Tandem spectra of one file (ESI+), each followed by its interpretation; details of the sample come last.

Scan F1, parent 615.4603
81.0701[0.02] = C6H9+, 93.0699[0.01] = C7H9+, 95.0856[0.02] = C7H11+, 105.0708[0.01] = C8H9+, 107.0867[0.01], 109.1011[0.01] = C8H13+, 119.0870[0.01], 121.1026[0.01], 133.1027[0.01], 135.1185[0.01], 145.1021[0.01], 159.1188[0.01], 161.1344[0.01], 195.0993[0.02] = C9H16NaO3+, 221.1150[0.03] = C11H18NaO3+, 235.1303[0.02] = C12H20NaO3+, 317.2096[0.02], 335.1824[0.01] = C17H28NaO5+, 335.2192[0.14] = C18H32NaO4+, 336.2234[0.03], 336.2601[0.01], 597.4667[0.01], 615.4599[1.00] = C36H64NaO6+ precursor
ID: Ion C36H64NaO6+, likely [M+Na]+ of C36H64O6; structure open. (p = 0.90). It comes off at 357 s.

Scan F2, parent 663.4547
147.1167[0.02], 251.0464[0.02], 307.1093[0.01], 327.0779[0.31] = C18H16O4P+, 328.0813[0.07], 383.1410[0.50] = C22H24O4P+, 384.1443[0.13], 385.1484[0.01], 439.2035[0.65] = C26H32O4P+, 440.2069[0.22], 441.2090[0.02], 447.3462[0.01], 495.2662[1.00] = C30H40O4P+, 496.2693[0.37], 497.2727[0.04], 551.3287[0.48] = C34H48O4P+, 552.3320[0.21], 553.3345[0.03], 607.3916[0.27] = C38H56O4P+ (loss of C4H8), 608.3950[0.15], 609.3986[0.02], 663.4554[0.06] = C42H64O4P+ precursor
ID: [M+H]+ of Tris(2,4-di-tert-butylphenyl)phosphate (C42H63O4P); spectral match. CC(C)(C)c1ccc(OP(=O)(Oc2ccc(C(C)(C)C)cc2C(C)(C)C)Oc2ccc(C(C)(C)C)cc2C(C)(C)C)c(C(C)(C)C)c1 A positional isomer or stereoisomer could give the same spectrum. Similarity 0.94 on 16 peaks. It comes off at 350 s.

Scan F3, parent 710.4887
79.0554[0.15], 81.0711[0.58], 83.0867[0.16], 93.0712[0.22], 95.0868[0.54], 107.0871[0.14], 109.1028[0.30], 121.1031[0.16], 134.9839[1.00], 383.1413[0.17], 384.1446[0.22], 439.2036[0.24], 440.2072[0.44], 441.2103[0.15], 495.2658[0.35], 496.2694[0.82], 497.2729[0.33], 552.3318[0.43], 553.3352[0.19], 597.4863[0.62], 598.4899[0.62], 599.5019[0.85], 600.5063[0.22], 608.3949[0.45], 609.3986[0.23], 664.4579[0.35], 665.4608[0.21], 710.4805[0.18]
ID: Unknown. It comes off at 351 s.

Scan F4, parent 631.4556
81.0700[0.02] = C6H9+, 87.0443[0.05] = C4H7O2+, 89.0604[0.01], 95.0856[0.03] = C7H11+, 103.0389[0.03] = C4H7O3+, 107.0861[0.01], 109.1023[0.02], 121.1023[0.01], 195.1023[0.02], 235.1344[0.02], 301.2130[0.03] = C18H30NaO2+, 317.2090[0.05] = C18H30NaO3+, 318.2110[0.02], 319.2244[0.04] = C18H32NaO3+, 335.1821[0.01], 335.2192[0.27] = C18H32NaO4+, 336.2229[0.07], 351.2194[0.01], 353.1690[0.02], 353.2303[0.56] = C18H34NaO5+, 354.2340[0.13], 595.4448[0.01], 612.4335[0.03], 613.3019[0.02], 613.4445[0.53] = C36H62NaO6+ (loss of H2O), 614.4474[0.24], 615.4522[0.04], 631.4546[1.00] = C36H64NaO7+ precursor
ID: Ion C36H64NaO7+, likely [M+Na]+ of C36H64O7; structure open. (p = 0.93). It comes off at 332 s.

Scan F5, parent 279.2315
79.0544[0.08] = C6H7+, 81.0701[1.00] = C6H9+, 82.0734[0.06], 83.0857[0.16] = C6H11+, 93.0700[0.13] = C7H9+, 95.0856[0.97] = C7H11+, 96.0890[0.08], 97.1013[0.15] = C7H13+, 99.0805[0.10] = C6H11O+, 107.0856[0.13] = C8H11+, 109.1013[0.44] = C8H13+, 111.1168[0.07] = C8H15+, 119.0857[0.07] = C9H11+, 121.1013[0.13] = C9H13+, 123.1169[0.27] = C9H15+, 131.0856[0.06] = C10H11+, 133.1014[0.09] = C10H13+, 135.1169[0.13] = C10H15+, 137.1325[0.17] = C10H17+, 147.1169[0.14] = C11H15+, 149.1328[0.10] = C11H17+, 151.1481[0.08] = C11H19+, 161.1327[0.08] = C12H17+, 165.1276[0.06] = C11H17O+, 173.1325[0.11], 245.2261[0.08], 261.2218[0.09] = C18H29O+ (loss of H2O), 279.2315[0.36] = C18H31O2+ precursor
ID: Composition C18H31O2+; not identified further. Likely class: Fatty Acyls. (p = 1.00). It comes off at 339 s.

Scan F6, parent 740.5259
79.0545[0.11] = C6H7+, 81.0701[0.53] = C6H9+, 83.0856[0.11] = C6H11+, 91.0551[0.06] = C7H7+, 93.0700[0.16] = C7H9+, 95.0856[0.47] = C7H11+, 97.1021[0.07] = C7H13+, 107.0856[0.12] = C8H11+, 109.1014[0.23] = C8H13+, 119.0869[0.08], 121.1012[0.10] = C9H13+, 123.1170[0.16] = C9H15+, 133.1014[0.09] = C10H13+, 135.1185[0.08], 184.0736[0.14] = C5H15NO4P+, 249.1632[0.06] = C19H21+, 263.2406[0.07], 306.2786[0.34] = C20H36NO+, 307.2867[0.07], 308.2994[0.10], 311.2938[0.11] = C20H39O2+, 337.2736[0.14] = C21H37O3+, 551.5043[0.13] = C35H67O4+, 599.5039[1.00] = C39H67O4+, 600.5078[0.54], 601.5139[0.09], 663.4964[0.11] = C36H72O8P+ (loss of C5H3N), 664.5101[0.06] = C39H71NO5P+ (loss of C2H4O3)
ID: Composition C41H75NO8P+; not identified further. (p = 1.00). It comes off at 359 s.

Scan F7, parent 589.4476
79.0545[0.10] = C6H7+, 81.0701[0.17] = C6H9+, 85.1014[0.08] = C6H13+, 93.0700[0.18] = C7H9+, 95.0856[0.16] = C7H11+, 99.0806[0.08] = C6H11O+, 105.0701[0.09] = C8H9+, 107.0856[0.13] = C8H11+, 109.1013[0.10] = C8H13+, 113.0962[0.10] = C7H13O+, 119.0871[0.08], 121.1013[0.15] = C9H13+, 133.1012[0.09] = C10H13+, 135.1169[0.14] = C10H15+, 137.0964[0.08] = C9H13O+, 145.0285[0.16] = C9H5O2+, 147.1170[0.09] = C11H15+, 149.1327[0.09] = C11H17+, 151.1119[0.10] = C10H15O+, 161.1326[0.10] = C12H17+, 165.1276[0.11] = C11H17O+, 177.0548[0.70] = C10H9O3+, 179.1432[0.27] = C12H19O+, 277.2160[1.00] = C18H29O2+, 278.2195[0.21], 295.2263[0.57] = C18H31O3+, 296.2292[0.11], 447.3472[0.08] = C28H47O4+
ID: Composition C36H61O6+; not identified further. (p = 0.97). It comes off at 352 s.

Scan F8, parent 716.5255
79.0545[0.07] = C6H7+, 81.0701[0.38] = C6H9+, 83.0857[0.13] = C6H11+, 85.1013[0.10] = C6H13+, 91.0543[0.04] = C7H7+, 93.0700[0.10] = C7H9+, 95.0856[0.42] = C7H11+, 97.1013[0.09] = C7H13+, 107.0857[0.07] = C8H11+, 109.1013[0.20] = C8H13+, 119.0856[0.04] = C9H11+, 121.1013[0.08] = C9H13+, 123.1170[0.12] = C9H15+, 133.1013[0.05] = C10H13+, 135.1169[0.06] = C10H15+, 137.1343[0.05], 239.2372[0.06] = C16H31O+, 263.2367[0.06] = C18H31O+, 282.2787[0.06] = C18H36NO+, 306.2787[0.07] = C20H36NO+, 337.2740[0.05] = C21H37O3+, 447.3472[0.06] = C28H47O4+, 575.5037[1.00] = C37H67O4+, 576.5075[0.51], 577.5115[0.08], 600.5065[0.10], 601.5157[0.10], 602.5213[0.04]
ID: phosphatidylethanolamine; PE 34:2; C39H74NO8P; [M+H]+. Sum composition; the individual chains are not resolved. It comes off at 341 s.

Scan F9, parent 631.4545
75.0444[0.03] = C3H7O2+, 81.0701[0.06] = C6H9+, 83.0856[0.03] = C6H11+, 93.0700[0.03] = C7H9+, 95.0856[0.05] = C7H11+, 107.0857[0.03] = C8H11+, 109.1013[0.03] = C8H13+, 119.0857[0.03] = C9H11+, 121.1025[0.02], 123.1183[0.02], 133.1011[0.03] = C10H13+, 147.1172[0.03] = C11H15+, 149.1348[0.02], 195.0995[0.05] = C9H16NaO3+, 235.1344[0.02] = C14H19O3+, 277.2167[0.04] = C18H29O2+, 317.2135[0.02], 319.2243[0.31] = C18H32NaO3+, 320.2274[0.07], 321.2400[0.04] = C18H34NaO3+, 335.2191[0.33] = C18H32NaO4+, 336.2224[0.08], 337.2357[0.02], 351.2202[0.02], 353.2305[0.07], 613.4465[0.03] = C36H62NaO6+ (loss of H2O), 614.4608[0.02], 631.4535[1.00] = C36H64NaO7+ precursor
ID: Ion C36H64NaO7+, likely [M+Na]+ of C36H64O7; structure open. Likely class: Fatty Acyls. (p = 0.93). It comes off at 347 s.

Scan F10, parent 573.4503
79.0544[0.30] = C6H7+, 81.0701[1.00] = C6H9+, 83.0857[0.25] = C6H11+, 85.1013[0.34] = C6H13+, 91.0543[0.19] = C7H7+, 93.0700[0.47] = C7H9+, 95.0856[1.00] = C7H11+, 97.1012[0.18] = C7H13+, 105.0699[0.21] = C8H9+, 107.0855[0.33] = C8H11+, 109.1013[0.49] = C8H13+, 113.0961[0.19] = C7H13O+, 119.0856[0.22] = C9H11+, 121.1012[0.37] = C9H13+, 123.1169[0.24] = C9H15+, 131.0856[0.14] = C10H11+, 133.1012[0.23] = C10H13+, 135.1168[0.28] = C10H15+, 147.1169[0.22] = C11H15+, 149.1327[0.20] = C11H17+, 161.1326[0.15] = C12H17+, 165.1275[0.23] = C11H17O+, 241.0709[0.14], 261.2209[0.13] = C18H29O+, 277.2159[0.76] = C18H29O2+, 278.2194[0.16], 295.2263[0.45] = C18H31O3+, 447.3467[0.18] = C28H47O4+
ID: Composition C36H61O5+; not identified further. (p = 0.96). It comes off at 350 s.

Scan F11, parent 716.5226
79.0545[0.07] = C6H7+, 81.0701[0.34] = C6H9+, 83.0857[0.13] = C6H11+, 85.1013[0.11] = C6H13+, 91.0543[0.04], 93.0700[0.09] = C7H9+, 95.0856[0.40] = C7H11+, 97.1013[0.08] = C7H13+, 105.0699[0.03], 107.0856[0.07] = C8H11+, 109.1013[0.20] = C8H13+, 119.0856[0.03], 121.1012[0.06] = C9H13+, 123.1169[0.10] = C9H15+, 133.1013[0.05] = C10H13+, 135.1169[0.04] = C10H15+, 137.1326[0.04] = C10H17+, 147.1170[0.03], 239.2370[0.05] = C16H31O+, 263.2369[0.05] = C18H31O+, 282.2787[0.05] = C18H36NO+, 306.2784[0.07] = C20H36NO+, 313.2735[0.03], 337.2736[0.03], 447.3472[0.04], 575.5036[1.00] = C37H67O4+, 576.5071[0.48], 577.5103[0.09]
ID: PE 34:2, C39H74NO8P, [M+H]+; phosphatidylethanolamine by its class-specific fragments. Only the total of carbons and double bonds is known. It comes off at 335 s.

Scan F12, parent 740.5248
79.0544[0.11] = C6H7+, 81.0701[0.59] = C6H9+, 83.0858[0.13] = C6H11+, 85.1014[0.06] = C6H13+, 91.0544[0.10] = C7H7+, 93.0700[0.16] = C7H9+, 95.0856[0.47] = C7H11+, 97.1015[0.09] = C7H13+, 105.0703[0.06] = C8H9+, 107.0856[0.13] = C8H11+, 109.1013[0.26] = C8H13+, 119.0856[0.09] = C9H11+, 121.1013[0.12] = C9H13+, 123.1168[0.13] = C9H15+, 133.1014[0.10] = C10H13+, 135.1170[0.08] = C10H15+, 161.1329[0.06] = C12H17+, 184.0737[0.10] = C5H15NO4P+, 263.2363[0.08] = C18H31O+, 306.2786[0.37] = C20H36NO+, 307.2823[0.07], 308.2938[0.11] = C20H38NO+, 337.2730[0.13] = C21H37O3+, 551.5029[0.19] = C35H67O4+, 552.5090[0.08], 599.5039[1.00] = C39H67O4+, 600.5074[0.53], 601.5121[0.11]
ID: Composition C41H75NO8P+; not identified further. (p = 1.00). It comes off at 353 s.

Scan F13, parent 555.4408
79.0544[0.33] = C6H7+, 81.0701[0.99] = C6H9+, 83.0856[0.31] = C6H11+, 91.0543[0.29] = C7H7+, 93.0699[0.53] = C7H9+, 95.0856[1.00] = C7H11+, 105.0701[0.40] = C8H9+, 107.0855[0.47] = C8H11+, 109.1013[0.61] = C8H13+, 117.0699[0.37] = C9H9+, 119.0856[0.54] = C9H11+, 121.1011[0.40] = C9H13+, 123.1168[0.30] = C9H15+, 131.0856[0.82] = C10H11+, 133.1012[0.40] = C10H13+, 135.1171[0.40] = C10H15+, 143.0857[0.36] = C11H11+, 145.1014[0.74] = C11H13+, 147.1170[0.35] = C11H15+, 159.1171[0.43] = C12H15+, 161.0946[0.32], 161.1329[0.31] = C12H17+, 173.1329[0.53] = C13H17+, 187.1481[0.67] = C14H19+, 201.1640[0.42] = C15H21+, 301.2140[0.60], 519.4174[0.30] = C36H55O2+ (loss of 2 H2O), 537.4326[0.30] = C36H57O3+ (loss of H2O)
ID: Composition C36H59O4+; not identified further. (p = 0.97). It comes off at 335 s.

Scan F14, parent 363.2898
81.0701[0.05] = C6H9+, 93.0700[0.03] = C7H9+, 95.0856[0.05] = C7H11+, 105.0699[0.02], 107.0856[0.03] = C8H11+, 109.0649[0.04] = C7H9O+, 109.1013[0.03] = C8H13+, 119.0856[0.03] = C9H11+, 121.1012[0.04] = C9H13+, 123.0805[0.24] = C8H11O+, 123.1168[0.02] = C9H15+, 124.0839[0.02], 133.1012[0.02] = C10H13+, 137.0962[0.03] = C9H13O+, 147.1170[0.03] = C11H15+, 149.1325[0.03] = C11H17+, 161.1327[0.02], 167.1432[0.02], 179.1431[0.48] = C12H19O+, 180.1465[0.07], 193.1586[0.02], 275.2001[0.02] = C18H27O2+ (loss of C5H12O), 289.2523[0.02] = C20H33O+ (loss of C3H6O2), 307.2263[0.10] = C19H31O3+ (loss of C4H8), 308.2292[0.03], 331.2630[0.08] = C22H35O2+ (loss of CH4O), 332.2662[0.03], 363.2898[1.00] = C23H39O3+ precursor
ID: Composition C23H39O3+; not identified further. (p = 0.98). It comes off at 356 s.

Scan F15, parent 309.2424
79.0545[0.22] = C6H7+, 81.0701[0.38] = C6H9+, 83.0857[0.14] = C6H11+, 91.0543[0.11] = C7H7+, 93.0700[0.38] = C7H9+, 95.0492[0.19] = C6H7O+, 95.0856[0.34] = C7H11+, 97.1013[0.14] = C7H13+, 99.0806[0.18] = C6H11O+, 105.0700[0.16] = C8H9+, 107.0856[0.30] = C8H11+, 109.0648[0.11] = C7H9O+, 109.1013[0.22] = C8H13+, 119.0859[0.13] = C9H11+, 121.1013[0.21] = C9H13+, 125.0962[0.15] = C8H13O+, 133.1012[0.19] = C10H13+, 135.1169[0.22] = C10H15+, 147.1169[0.15] = C11H15+, 149.1327[0.12] = C11H17+, 151.1119[0.34] = C10H15O+, 161.1328[0.16] = C12H17+, 165.1277[0.16] = C11H17O+, 179.1431[0.18] = C12H19O+, 277.2160[1.00] = C18H29O2+ (loss of CH4O), 278.2194[0.21], 291.2319[0.15] = C19H31O2+ (loss of H2O), 309.2419[0.56] = C19H33O3+ precursor
ID: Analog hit: FA 18:3;O | [M+H]+ | delta +14.0157 | +CH2. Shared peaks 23, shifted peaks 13. That gives C19H32O3 ([M+H]+). The formula is firmer than the structure. It comes off at 337 s.

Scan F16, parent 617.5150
79.0545[0.16] = C6H7+, 81.0701[0.63] = C6H9+, 83.0857[0.27] = C6H11+, 93.0700[0.28] = C7H9+, 95.0856[0.64] = C7H11+, 97.1013[0.22] = C7H13+, 105.0700[0.12] = C8H9+, 107.0856[0.26] = C8H11+, 109.1013[0.40] = C8H13+, 119.0857[0.20] = C9H11+, 121.1013[0.36] = C9H13+, 123.1169[0.21] = C9H15+, 131.0857[0.12] = C10H11+, 133.1014[0.19] = C10H13+, 135.1169[0.24] = C10H15+, 137.1326[0.13] = C10H17+, 145.1015[0.14] = C11H13+, 147.1171[0.14] = C11H15+, 149.1327[0.18] = C11H17+, 159.1170[0.12] = C12H15+, 163.1484[0.12] = C12H19+, 239.0914[0.12] = C12H15O5+, 261.2209[0.13] = C18H29O+, 337.2737[0.21] = C21H37O3+, 339.2899[0.18] = C21H39O3+, 599.5043[0.24] = C39H67O4+ (loss of H2O), 600.5084[0.13] = C39H68O4+•, 617.5145[1.00] = C39H69O5+ precursor
ID: Best ion formula, uncertain: C39H69O5+. (p = 0.70). It comes off at 340 s.

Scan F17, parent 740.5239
79.0545[0.13] = C6H7+, 81.0701[0.62] = C6H9+, 83.0857[0.13] = C6H11+, 91.0543[0.09] = C7H7+, 93.0700[0.20] = C7H9+, 95.0856[0.53] = C7H11+, 97.1012[0.09] = C7H13+, 105.0699[0.08] = C8H9+, 107.0855[0.13] = C8H11+, 109.1013[0.26] = C8H13+, 119.0855[0.08] = C9H11+, 121.1013[0.13] = C9H13+, 123.1169[0.13] = C9H15+, 133.1012[0.12] = C10H13+, 135.1169[0.09] = C10H15+, 147.1170[0.07] = C11H15+, 161.1327[0.07] = C12H17+, 184.0734[0.48] = C5H15NO4P+, 263.2365[0.09] = C18H31O+, 293.2107[0.07] = C18H29O3+, 306.2786[0.42] = C20H36NO+, 307.2819[0.10], 308.2945[0.12] = C20H38NO+, 337.2736[0.20] = C21H37O3+, 551.5030[0.14] = C35H67O4+, 599.5037[1.00] = C39H67O4+, 600.5071[0.47], 601.5126[0.09]
ID: Composition C41H75NO8P+; not identified further. (p = 1.00). It comes off at 347 s.

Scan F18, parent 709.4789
79.0544[0.05] = C6H7+, 81.0701[0.20] = C6H9+, 83.0857[0.06] = C6H11+, 85.1013[0.04] = C6H13+, 91.0543[0.03], 93.0700[0.07] = C7H9+, 95.0856[0.20] = C7H11+, 97.1013[0.03], 105.0699[0.03], 107.0856[0.05] = C8H11+, 109.1012[0.10] = C8H13+, 119.0856[0.03], 121.1012[0.05] = C9H13+, 123.1169[0.05] = C9H15+, 133.1013[0.04], 134.9818[1.00] = CH5NaO4P+, 135.1169[0.03], 161.1326[0.02], 169.0260[0.02], 263.2367[0.03], 453.2374[0.04], 575.5037[0.13], 576.5070[0.07], 596.4740[0.02], 597.4859[0.65], 598.4894[0.32], 599.4989[0.13] = C37H68NaO4+, 709.4788[0.21] = C38H71NaO8P+ precursor
ID: Ion C38H71NaO8P+, likely [M+Na]+ of C38H71O8P; structure open. (p = 0.95). It comes off at 339 s.
Chance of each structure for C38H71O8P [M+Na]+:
- CCCCCC=CCC=CCCCCCCCC(=O)OC(COC(=O)CCCCCCCCCCCCCCC)COP(=O)(O)OC (30%)
- CCCCCC=CCC=CCCCCCCCC(=O)OCC(COP(=O)(O)OC)OC(=O)CCCCCCCCCCCCCCC (in silico) (5%)
- CCCCCCC=CCC=CCCCCCCCC(=O)OC(COC(=O)CCCCCCCCCCCCCC)COP(=O)(O)OC (4%)
- CCCCCC=CCC=CCCCCCCCCCC(=O)OC(COC(=O)CCCCCCCCCCCCC)COP(=O)(O)OC (3%)
- not listed (58%)

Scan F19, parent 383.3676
81.0701[0.54] = C6H9+, 83.0857[0.27] = C6H11+, 85.1013[0.13] = C6H13+, 93.0700[0.22] = C7H9+, 95.0856[0.63] = C7H11+, 97.1013[0.26] = C7H13+, 105.0700[0.24] = C8H9+, 107.0856[0.26] = C8H11+, 109.1013[0.64] = C8H13+, 111.1169[0.13] = C8H15+, 119.0856[0.20] = C9H11+, 121.1013[0.27] = C9H13+, 123.1169[0.25] = C9H15+, 133.1012[0.27] = C10H13+, 135.1169[0.61] = C10H15+, 137.1327[0.11] = C10H17+, 147.1170[1.00] = C11H15+, 148.1204[0.12], 149.1327[0.31] = C11H17+, 161.1327[0.75] = C12H17+, 162.1360[0.12], 163.1484[0.14] = C12H19+, 175.1483[0.31] = C13H19+, 189.1639[0.16] = C14H21+, 203.1797[0.15] = C15H23+, 215.1797[0.17] = C16H23+, 243.2107[0.14] = C18H27+, 383.3676[0.71] = C28H47+ precursor
ID: Composition C28H47+; not identified further. (p = 1.00). It comes off at 339 s.
Chance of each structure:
- Campesterol, CC(C)C(C)CCC(C)C1CCC2C3CC=C4CC(O)CCC4(C)C3CCC12C as [M+H-H2O]+ (26%)
- 6alpha-hydroxycampestanol, CC(C)C(C)CCC(C)C1CCC2C3CC(O)C4CC(O)CCC4(C)C3CCC12C as [M+H-2H2O]+ (4%)
- not listed (70%)

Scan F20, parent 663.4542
147.1169[0.01], 251.0466[0.02], 327.0779[0.30] = C18H16O4P+, 328.0812[0.06], 383.1410[0.47] = C22H24O4P+, 384.1443[0.13], 439.2034[0.70] = C26H32O4P+, 440.2067[0.22], 441.2100[0.02], 495.2660[1.00] = C30H40O4P+, 496.2692[0.38], 497.2720[0.05], 551.3285[0.36] = C34H48O4P+, 552.3317[0.16], 553.3333[0.02], 607.3913[0.18] = C38H56O4P+ (loss of C4H8), 608.3947[0.10], 609.3992[0.02], 663.4537[0.04] = C42H64O4P+ precursor
ID: Neutral formula C42H63O4P ([M+H]+); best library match Tris(2,4-di-tert-butylphenyl)phosphate, SMILES CC(C)(C)c1ccc(OP(=O)(Oc2ccc(C(C)(C)C)cc2C(C)(C)C)Oc2ccc(C(C)(C)C)cc2C(C)(C)C)c(C(C)(C)C)c1. Regioisomers cannot be ruled out by MS2. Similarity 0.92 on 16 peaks. It comes off at 356 s.

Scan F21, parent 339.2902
79.0545[0.07] = C6H7+, 81.0701[0.29] = C6H9+, 83.0857[0.34] = C6H11+, 85.1013[0.05] = C6H13+, 93.0700[0.14] = C7H9+, 95.0856[0.38] = C7H11+, 96.0891[0.03], 97.0649[0.06] = C6H9O+, 97.1013[0.25] = C7H13+, 107.0856[0.13] = C8H11+, 109.1013[0.18] = C8H13+, 111.0805[0.04] = C7H11O+, 111.1169[0.09] = C8H15+, 121.1013[0.21] = C9H13+, 123.1168[0.08] = C9H15+, 125.0961[0.04] = C8H13O+, 135.1169[0.19] = C10H15+, 139.1120[0.03] = C9H15O+, 149.1326[0.08] = C11H17+, 153.1274[0.03] = C10H17O+, 163.1483[0.04] = C12H19+, 165.0910[0.04] = C10H13O2+, 205.1228[0.03], 225.1321[0.05], 226.1340[0.06], 247.2418[0.04] = C18H31+ (loss of C3H8O3), 265.2523[0.06] = C18H33O+ (loss of C3H6O2), 339.2910[1.00] = C21H39O3+ precursor
ID: Composition C21H39O3+; not identified further. Likely class: Glycerolipids. (p = 1.00). It comes off at 340 s.

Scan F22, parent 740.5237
79.0545[0.14] = C6H7+, 81.0701[0.66] = C6H9+, 83.0857[0.13] = C6H11+, 91.0543[0.10] = C7H7+, 93.0700[0.21] = C7H9+, 95.0856[0.58] = C7H11+, 97.1013[0.09] = C7H13+, 105.0700[0.08] = C8H9+, 107.0856[0.14] = C8H11+, 109.1013[0.27] = C8H13+, 119.0857[0.09] = C9H11+, 121.1013[0.15] = C9H13+, 123.1169[0.16] = C9H15+, 133.1013[0.12] = C10H13+, 135.1169[0.09] = C10H15+, 137.1326[0.07] = C10H17+, 147.1169[0.08] = C11H15+, 149.1327[0.06] = C11H17+, 161.1326[0.07] = C12H17+, 175.1482[0.06] = C13H19+, 184.0735[0.12] = C5H15NO4P+, 263.2369[0.11] = C18H31O+, 306.2787[0.28] = C20H36NO+, 337.2736[0.12] = C21H37O3+, 551.5037[0.07] = C35H67O4+, 599.5039[1.00] = C39H67O4+, 600.5073[0.53], 601.5119[0.11]
ID: Composition C41H75NO8P+; not identified further. Likely class: Glycerophospholipids. (p = 1.00). It comes off at 341 s.

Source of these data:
Species: Zea mays with Bacillus subtilis
Instrument: Q-Exactive
Preparation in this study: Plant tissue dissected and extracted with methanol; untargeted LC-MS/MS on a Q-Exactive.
Material: corn plant tissue
Extract: methanol
Treatment: Bacillus subtilis inoculation
Dataset: Corn-Bacillus Interaction V
Accession: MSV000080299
